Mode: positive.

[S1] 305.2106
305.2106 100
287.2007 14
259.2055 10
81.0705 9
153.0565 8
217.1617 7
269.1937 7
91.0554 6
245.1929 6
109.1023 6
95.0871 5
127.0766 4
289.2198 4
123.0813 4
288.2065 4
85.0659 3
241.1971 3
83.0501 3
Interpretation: Ion formula C19H29O3+; adduct and structure open. (p = 0.99). It comes off at 5.2 min.
Peak formulas, by exact mass: 81.0705 C6H9+; 83.0501 C5H7O+; 85.0659 C5H9O+; 91.0554 C7H7+; 109.1023 C8H13+; 123.0813 C8H11O+; 127.0766 C7H11O2+; 259.2055 C18H27O+ (loss of CH2O2); 287.2007 C19H27O2+ (loss of H2O); 305.2106 C19H29O3+ precursor

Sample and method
Listed for the study as a whole: Homo sapiens, environmental samples
Mass spectrometer: Orbitrap (Q-Exactive)
Preparation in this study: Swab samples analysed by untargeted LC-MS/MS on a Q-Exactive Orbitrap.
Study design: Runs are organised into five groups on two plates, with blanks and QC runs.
Sample: material: swab
